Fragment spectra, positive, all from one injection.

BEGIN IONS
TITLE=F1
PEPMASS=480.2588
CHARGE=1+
107.049 999 C7H7O+
283.169 379 C19H23O2+
189.127 246 C13H17O+
284.172 83
147.080 78 C10H11O+
85.028 77 C4H5O2+
133.065 69 C9H9O+
108.052 64
END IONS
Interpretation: Neutral formula C25H34O8 ([M+NH4]+); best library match 2-[1,7-bis(4-hydroxyphenyl)heptan-3-yloxy]-6-(hydroxymethyl)oxane-3,4,5-triol, SMILES OCC1OC(OC(CCCCc2ccc(O)cc2)CCc2ccc(O)cc2)C(O)C(O)C1O. No standard was run, so an isomer is possible. Class: Phenylpropanoids and polyketides > Diarylheptanoids. Elutes at 2.6 min.

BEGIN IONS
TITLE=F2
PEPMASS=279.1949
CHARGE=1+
109.065 999 C7H9O+
127.112 501 C8H15O+
111.080 415 C7H11O+
155.107 378 C9H15O2+
175.112 346 C12H15O+
71.049 285 C4H7O+
81.070 259 C6H9+
107.085 253 C8H11+
95.085 210 C7H11+
105.070 184 C8H9+
119.086 173 C9H11+
93.070 173 C7H9+
125.096 169
261.184 160 C17H25O2+ (H2O lost)
99.044 158 C5H7O2+
279.195 152 C17H27O3+ precursor
135.080 151
123.080 150
133.101 147
99.080 146 C6H11O+
95.049 146 C6H7O+
121.101 144
163.112 143 C11H15O+
147.117 133 C11H15+
157.101 131
109.101 127 C8H13+
121.065 125 C8H9O+
149.096 124
END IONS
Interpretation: Ion formula C17H27O3+; adduct and structure open. Estimated probability 0.99. Elutes at 2.6 min.

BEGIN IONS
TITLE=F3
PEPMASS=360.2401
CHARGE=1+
125.096 999
59.050 818 C3H7O+
99.044 794 C5H7O2+
107.086 642 C8H11+
245.138 617 C12H21O5+
71.049 537 C4H7O+
109.065 471 C7H9O+
307.190 464 C18H27O4+ (2 H2O + NH3 lost)
123.080 456
97.101 435 C7H13+
95.086 414 C7H11+
143.107 398 C8H15O2+
81.070 384 C6H9+
127.112 381 C8H15O+
325.200 365 C18H29O5+ (H2O + NH3 lost)
155.107 358 C9H15O2+
97.065 351 C6H9O+
69.070 332 C5H9+
93.070 321 C7H9+
127.075 320 C7H11O2+
125.060 311 C7H9O2+
85.065 306 C5H9O+
135.080 292
137.096 288 C9H13O+
95.049 286 C6H7O+
289.179 284 C18H25O3+ (H9NO3 lost)
119.086 283 C9H11+
189.112 282 C9H17O4+
END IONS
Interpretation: Likely formula C18H30O6 ([M+NH4]+, ion C18H34NO6+). Estimated probability 0.95. Elutes at 2.6 min.

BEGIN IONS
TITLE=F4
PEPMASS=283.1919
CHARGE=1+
99.044 999 C5H7O2+
107.049 653 C7H7O+
183.102 653 C10H15O3+
95.086 564 C7H11+
265.143 505
109.101 469 C8H13+
107.086 456 C8H11+
95.049 423 C6H7O+
93.070 419 C7H9+
123.080 399
139.075 386 C8H11O2+
205.122 385 C13H17O2+ (C3H10O2 lost)
109.065 373 C7H9O+
223.133 372 C13H19O3+ (C3H8O lost)
247.133 365
165.091 360 C10H13O2+
111.080 350 C7H11O+
167.107 347 C10H15O2+
71.049 335 C4H7O+
81.070 321 C6H9+
137.096 320 C9H13O+
97.065 305 C6H9O+
121.101 303
145.101 302 C11H13+
163.112 297 C11H15O+
149.096 290
125.096 283
127.112 282 C8H15O+
END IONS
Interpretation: Ion formula C16H27O4+; adduct and structure open. This ion alone may not settle the call. Estimated probability 0.95. Elutes at 2.6 min.

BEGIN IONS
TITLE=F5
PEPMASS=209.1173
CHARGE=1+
135.117 999 C10H15+ (C2H2O3 lost)
95.085 938 C7H11+
93.070 841 C7H9+
163.111 838 C11H15O+ (CH2O2 lost)
107.085 721 C8H11+
145.101 673 C11H13+ (CH2O2 + H2O lost)
79.054 481 C6H7+
81.070 414 C6H9+
119.085 306 C9H11+ (C3H6O3 lost)
121.101 286
67.054 250 C5H7+
83.085 244
107.049 216 C7H7O+
117.070 198 C9H9+ (C3H8O3 lost)
99.044 194
105.070 189 C8H9+
95.049 170 C6H7O+
121.065 156 C8H9O+ (C4H8O2 lost)
133.101 153
55.055 151 C4H7+
69.070 151 C5H9+
71.049 147 C4H7O+
136.120 115
91.054 115 C7H7+
164.115 113
151.112 103
97.065 91 C6H9O+
109.101 90 C8H13+
END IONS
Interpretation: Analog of Dihydroactinidiolide (CC1(C)CCCC2(C)OC(=O)C=C12); mass difference +27.9949, +CO. So [M+H]+ of C12H16O3. Treat the relationship as a lead only. Elutes at 2.6 min.

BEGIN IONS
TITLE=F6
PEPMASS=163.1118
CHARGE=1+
105.033 999 C7H5O+ (C4H10 lost)
163.112 996 C11H15O+ precursor
145.101 644 C11H13+ (H2O lost)
93.070 510 C7H9+ (C4H6O lost)
107.085 492 C8H11+ (C3H4O lost)
135.117 376 C10H15+ (CO lost)
79.054 316 C6H7+ (C5H8O lost)
117.070 286 C9H9+ (C2H6O lost)
105.070 217 C8H9+ (C3H6O lost)
119.086 207 C9H11+ (C2H4O lost)
121.065 197 C8H9O+ (C3H6 lost)
81.070 190 C6H9+ (C5H6O lost)
121.101 174
91.054 160 C7H7+ (C4H8O lost)
107.049 160 C7H7O+ (C4H8 lost)
135.080 148
95.085 142 C7H11+ (C4H4O lost)
55.018 131 C3H3O+
95.049 128 C6H7O+ (C5H8 lost)
67.055 127 C5H7+ (C6H8O lost)
131.049 85
106.037 82
56.965 77
146.105 74
69.070 73 C5H9+ (C6H6O lost)
142.046 71
139.982 67
133.101 65
END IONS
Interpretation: Ion formula C11H15O+; adduct and structure open. Estimated probability 1.00. Elutes at 2.6 min.

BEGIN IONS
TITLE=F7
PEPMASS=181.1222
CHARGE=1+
121.101 999
93.070 633 C7H9+ (C4H8O2 lost)
163.112 602 C11H15O+ (H2O lost)
135.117 582 C10H15+ (CH2O2 lost)
107.086 552 C8H11+ (C3H6O2 lost)
95.049 549 C6H7O+ (C5H10O lost)
95.086 520 C7H11+ (C4H6O2 lost)
135.080 488
163.075 421
181.122 367 C11H17O2+ precursor
145.101 319 C11H13+ (2 H2O lost)
79.054 298 C6H7+
81.070 258 C6H9+
99.044 255 C5H7O2+ (C6H10 lost)
121.065 221 C8H9O+ (C3H8O lost)
123.080 200
55.055 176 C4H7+
97.065 163 C6H9O+ (C5H8O lost)
67.055 153 C5H7+
119.086 153 C9H11+ (C2H6O2 lost)
69.070 143 C5H9+
107.049 138 C7H7O+ (C4H10O lost)
123.044 127 C7H7O2+ (C4H10 lost)
109.065 126 C7H9O+ (C4H8O lost)
117.070 119 C9H9+ (C2H8O2 lost)
91.054 118 C7H7+ (C4H10O2 lost)
105.070 114 C8H9+ (C3H8O2 lost)
71.049 106 C4H7O+
END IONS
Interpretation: Ion formula C11H17O2+; adduct and structure open. Estimated probability 1.00. Elutes at 2.6 min.

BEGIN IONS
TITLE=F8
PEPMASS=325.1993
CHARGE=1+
99.044 999 C5H7O2+
71.049 598 C4H7O+
123.080 488
127.075 462 C7H11O2+
325.199 449 C18H29O5+ precursor
109.065 444 C7H9O+
95.086 420 C7H11+
107.086 417 C8H11+
119.086 369 C9H11+
125.096 367
93.070 363 C7H9+
135.080 352
133.101 350
289.179 339 C18H25O3+ (2 H2O lost)
183.102 337 C10H15O3+
137.096 330 C9H13O+
307.187 325
81.070 319 C6H9+
149.096 306
111.080 306 C7H11O+
151.112 303 C10H15O+
83.049 302 C5H7O+
127.112 296 C8H15O+
165.091 295 C10H13O2+
109.101 278 C8H13+
121.101 274
97.065 269 C6H9O+
105.070 266 C8H9+
END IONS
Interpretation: Ion formula C18H29O5+; adduct and structure open. Estimated probability 0.92. Elutes at 2.7 min.

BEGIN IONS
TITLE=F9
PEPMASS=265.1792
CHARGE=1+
99.044 999 C5H7O2+
220.097 940
265.179 815 C16H25O3+ precursor
137.096 744 C9H13O+
247.133 702
207.102 647 C12H15O3+ (C4H10 lost)
161.096 642 C11H13O+
109.065 605 C7H9O+
121.101 604
247.169 559 C16H23O2+ (H2O lost)
107.086 538 C8H11+
95.086 515 C7H11+
93.070 492 C7H9+
135.117 466 C10H15+
119.086 466 C9H11+
159.117 466 C12H15+
123.080 460
71.049 458 C4H7O+
81.070 457 C6H9+
95.049 447 C6H7O+
145.101 432 C11H13+
151.075 429 C9H11O2+
109.101 402 C8H13+
133.101 389
173.060 385
205.122 378 C13H17O2+ (C3H8O lost)
147.081 371 C10H11O+
149.096 351
END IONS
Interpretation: Ion formula C16H25O3+; adduct and structure open. Estimated probability 1.00. Elutes at 2.7 min.

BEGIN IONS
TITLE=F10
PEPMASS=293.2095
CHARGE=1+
107.085 999 C8H11+
127.112 902 C8H15O+
71.049 688 C4H7O+
123.080 670
193.159 629 C13H21O+
105.070 604 C8H9+
175.148 515 C13H19+
155.107 481 C9H15O2+
125.096 467
189.127 406 C13H17O+
95.086 378 C7H11+
133.101 369
93.070 355 C7H9+
119.086 352 C9H11+
99.044 344 C5H7O2+
147.117 330 C11H15+
85.065 328 C5H9O+
149.096 324
275.201 315 C18H27O2+ (H2O lost)
135.117 295 C10H15+
81.070 287 C6H9+
211.169 285 C13H23O2+ (C5H6O lost)
99.080 282 C6H11O+
121.101 278
109.101 262 C8H13+
165.127 237 C11H17O+
293.211 230 C18H29O3+ precursor
145.101 208 C11H13+
END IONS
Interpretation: Ion formula C18H29O3+; adduct and structure open. Estimated probability 1.00. Elutes at 2.7 min.

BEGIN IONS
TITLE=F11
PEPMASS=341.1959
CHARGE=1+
93.070 999 C7H9+
109.065 986 C7H9O+
135.080 920
111.080 828 C7H11O+
99.044 760 C5H7O2+
153.091 760 C9H13O2+
95.049 755 C6H7O+
125.096 736
107.085 732 C8H11+
127.112 572 C8H15O+
123.080 533
95.085 511 C7H11+
81.070 475 C6H9+
155.107 472 C9H15O2+
149.096 468
71.049 464 C4H7O+
341.193 407 C18H29O6+ precursor
165.091 393 C10H13O2+
97.065 371 C6H9O+
305.174 366 C18H25O4+ (2 H2O lost)
167.107 360 C10H15O2+
109.101 358 C8H13+
119.085 358 C9H11+
121.101 341
83.049 328 C5H7O+
141.091 326 C8H13O2+
127.075 303 C7H11O2+
125.060 303 C7H9O2+
END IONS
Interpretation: Ion formula C18H29O6+; adduct and structure open. Estimated probability 0.98. Elutes at 2.7 min.

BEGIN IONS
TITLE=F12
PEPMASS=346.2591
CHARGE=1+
211.169 999 C13H23O2+
311.221 755 C18H31O4+ (H2O + NH3 lost)
193.159 710
293.210 570 C18H29O3+ (2 H2O + NH3 lost)
107.085 489 C8H11+
127.112 486 C8H15O+
155.107 419 C9H15O2+
275.200 363 C18H27O2+ (H9NO3 lost)
175.148 350 C13H19+
123.080 347
125.096 341
105.070 290 C8H9+
109.101 283 C8H13+
93.070 254 C7H9+
59.050 254 C3H7O+
95.085 251 C7H11+
99.044 248 C5H7O2+
71.049 242 C4H7O+
189.127 230 C13H17O+
133.101 222
85.065 217 C5H9O+
151.112 202 C10H15O+
141.091 199 C8H13O2+
99.080 186 C6H11O+
165.127 178 C11H17O+
97.065 169 C6H9O+
169.122 165 C10H17O2+
81.070 163 C6H9+
END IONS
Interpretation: Likely formula C18H32O5 ([M+NH4]+, ion C18H36NO5+). Estimated probability 0.92. Elutes at 2.7 min.

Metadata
Organism: Homo sapiens
MS platform: Q Exactive
Run details: time: day 7; extract: ethanol-water (9:1); method: C18 reverse phase, positive ESI, Q Exactive; material: oral cavity swab
MassIVE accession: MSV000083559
